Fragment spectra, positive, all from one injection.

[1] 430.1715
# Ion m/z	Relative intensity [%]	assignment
109.0286	18.2	C6H5O2+
110.0611	34.0	C6H8NO+
113.0597	19.7	C6H9O2+
117.0554	63.4	C5H9O3+
127.0402	22.7	C6H7O3+
141.0550	100.0	C7H9O3+
152.0720	13.7	C8H10NO2+
172.0773	15.5	C11H10NO+
200.0706	20.0	C12H10NO2+
252.1591	22.5
Result: Best ion formula, uncertain: C19H28NO10+. tR 2.7 min.

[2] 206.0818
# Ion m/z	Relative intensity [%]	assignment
115.0549	24.6	C9H7+ loss of C2H5NO3
118.0653	61.7	C8H8N+ (piece *c1c[nH]c2ccccc12)
130.0655	100.0	C9H8N+ indolylmethyl (quinolinium)
131.0727	14.1	C9H9N+•
132.0827	27.8
142.0655	14.8	C10H8N+ loss of CH2O2 + H2O
143.0715	15.5
146.0609	17.4	C9H8NO+ loss of C2H4O2
164.0728	14.1
170.0608	34.1	C11H8NO+ loss of 2 H2O
Result: Putatively Indolelactic acid (C11H11NO3, [M+H]+): O=C(O)C(O)Cc1c[nH]c2ccccc12. Compound class: Organoheterocyclic compounds > Indoles and derivatives. tR 2.7 min.

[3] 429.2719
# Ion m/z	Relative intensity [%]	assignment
70.0660	26.3	C4H8N+
86.0987	16.3
110.0722	12.7	C5H8N3+
116.0704	12.8	C5H10NO2+
127.0880	11.4	C6H11N2O+
136.0633	12.4	C7H8N2O+•
150.0776	100.0	C5H12NO4+
187.1088	26.1	C8H15N2O3+
229.1549	62.7	C11H21N2O3+
230.1556	11.7
Result: C20H37N4O6+; most likely C20H36N4O6 as [M+H]+. No structure assigned. tR 2.7 min.

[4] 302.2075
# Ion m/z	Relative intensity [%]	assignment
86.0973	100.0	C5H12N+
87.0995	6.3
132.1030	43.8	C6H14NO2+
143.1181	56.6	C7H15N2O+
159.1146	7.9
160.0786	5.9
161.0603	5.5	C10H9O2+
171.1124	8.2
189.1258	19.5
203.0785	6.0
Result: C14H28N3O4+; most likely C14H27N3O4 as [M+H]+. No structure assigned. tR 2.9 min.

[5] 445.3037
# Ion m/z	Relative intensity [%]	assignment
86.0973	71.7	C5H12N+
120.0813	13.4	C8H10N+
136.0753	9.2
169.1353	10.6	C9H17N2O+
185.1656	100.0	C10H21N2O+
186.1676	16.3
187.1084	11.7	C8H15N2O3+
213.1602	53.4	C11H21N2O2+
233.1492	33.5
235.1089	14.3	C12H15N2O3+
Result: C21H41N4O6+; most likely C21H40N4O6 as [M+H]+. No structure assigned. tR 2.8 min.

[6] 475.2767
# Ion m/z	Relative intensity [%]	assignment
86.0972	22.8	C5H12N+
123.1178	17.7	C9H15+
140.0712	23.7	C7H10NO2+
151.0400	16.1	C8H7O3+
168.0668	19.8	C8H10NO3+
185.0929	11.1	C8H13N2O3+
203.1033	100.0	C8H15N2O4+
207.1392	12.1	C13H19O2+
231.0980	63.4	C9H15N2O5+
245.1871	19.3	C12H25N2O3+
Result: C21H39N4O8+; most likely C21H38N4O8 as [M+H]+. No structure assigned. tR 3.1 min.

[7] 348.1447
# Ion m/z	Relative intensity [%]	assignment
120.0808	23.0	C8H10N+
136.0773	19.1	C8H10NO+
152.0715	53.8	C8H10NO2+
175.1191	25.9
192.0662	30.8	C10H10NO3+
193.0755	22.0
272.1731	16.9
302.1408	18.9	C17H20NO4+ loss of CH2O2
330.1348	100.0	C18H20NO5+ loss of H2O
331.1375	21.7
Result: C18H22NO6+; most likely C18H21NO6 as [M+H]+. No structure assigned. tR 2.6 min.

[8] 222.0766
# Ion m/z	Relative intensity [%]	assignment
116.0499	15.4	C8H6N+
134.0606	10.4	C8H8NO+ loss of C3H4O3
135.0439	2.2
144.0447	39.4	C9H6NO+ loss of C2H6O3
148.0395	8.3	C8H6NO2+ loss of C3H6O2
162.0557	100.0	C9H8NO2+ loss of C2H4O2
163.0585	9.1
Result: C11H12NO4+; most likely C11H11NO4 as [M+H]+. No structure assigned. Class: Indoles and derivatives. tR 2.9 min.
Candidates for C11H11NO4 [M+H]+, with the chance of each: Methyl 5-hydroxyoxindole-3-acetate, COC(=O)CC1C(=O)Nc2ccc(O)cc21 (0.11); 3,5-dihydroxy-3-(2-oxopropyl)-1H-indol-2-one, CC(=O)CC1(O)C(=O)Nc2ccc(O)cc21 (0.05); something else (0.84)

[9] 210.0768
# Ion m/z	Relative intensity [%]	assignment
137.0492	3.3
164.0714	100.0	C9H10NO2+ loss of CH2O2
165.0792	46.5	C9H11NO2+•
166.0811	4.2
169.0370	10.9	C7H7NO4+•
178.0494	10.6
182.0825	4.4	C9H12NO3+ loss of CO
192.0661	4.1	C10H10NO3+ loss of H2O
195.0518	9.5
210.0766	47.1	precursor
Result: C10H12NO4+; most likely C10H11NO4 as [M+H]+. No structure assigned. tR 2.7 min.

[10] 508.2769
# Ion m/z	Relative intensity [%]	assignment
86.0972	55.4	C5H12N+
136.0765	38.5	C8H10NO+
165.0551	20.0	C9H9O3+
182.0816	94.0	C9H12NO3+
185.1653	100.0	C10H21N2O+
187.1444	23.8	C9H19N2O2+
193.0976	17.1	C10H13N2O2+
213.1605	23.0	C11H21N2O2+
239.1030	40.5	C11H15N2O4+
296.1242	23.8	C13H18N3O5+
Result: C24H38N5O7+; most likely C24H37N5O7 as [M+H]+. No structure assigned. Class: Polypeptides. tR 2.6 min.
Candidates for C24H37N5O7 [M+H]+, with the chance of each: CC(C)CC(N)C(=O)NC(C(=O)NCC(=O)NCC(=O)NC(Cc1ccc(O)cc1)C(=O)O)C(C)C (in silico) (0.08); CCC(C)C(N)C(=O)NC(C(=O)NCC(=O)NCC(=O)NC(Cc1ccc(O)cc1)C(=O)O)C(C)C (in silico) (0.03); something else (0.89)

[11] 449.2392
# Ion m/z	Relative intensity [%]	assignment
70.0665	11.3
86.0974	6.1	C5H12N+
120.0811	35.7	C8H10N+
157.0985	9.9	C7H13N2O2+
162.0914	11.2	C10H12NO+
167.0813	8.4	C8H11N2O2+
207.1125	11.8
215.1392	100.0	C10H19N2O3+
216.1430	17.2
302.1719	5.3	C13H24N3O5+
Result: C22H33N4O6+; most likely C22H32N4O6 as [M+H]+. No structure assigned. Class: Polypeptides. tR 2.8 min.
Candidates for C22H32N4O6 [M+H]+, with the chance of each: CC(C)C(NC(=O)C1CCCN1C(=O)C(CO)NC(=O)C(N)Cc1ccccc1)C(=O)O (in silico) (0.17); CC(C)C(NC(=O)C1CCCN1C(=O)C(Cc1ccccc1)NC(=O)C(N)CO)C(=O)O (in silico) (0.03); something else (0.80)

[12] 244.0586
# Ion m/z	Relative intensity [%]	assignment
84.0821	33.8
91.0545	27.1	C7H7+
112.1128	62.2
118.0422	29.8	C8H6O+•
119.0497	48.5	C8H7O+
120.0578	52.2	C8H8O+•
129.1384	21.2
145.0289	32.5	C9H5O2+ loss of C2H6NNaO2
146.0368	100.0	C9H6O2+•
155.1178	56.6
Result: C11H11NNaO4+; most likely C11H11NO4 as [M+Na]+. No structure assigned. Another ion of the same compound would help confirm this. tR 3.0 min.

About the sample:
Source: Mus musculus
Instrument: maXis
Extract: 50% methanol
Time: day 0
Material: feces
Method: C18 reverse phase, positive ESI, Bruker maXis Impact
Treatment: Salmonella infection
Sex: female
Health: healthy
Project: SEED - Mouse Fecal Samples
Repository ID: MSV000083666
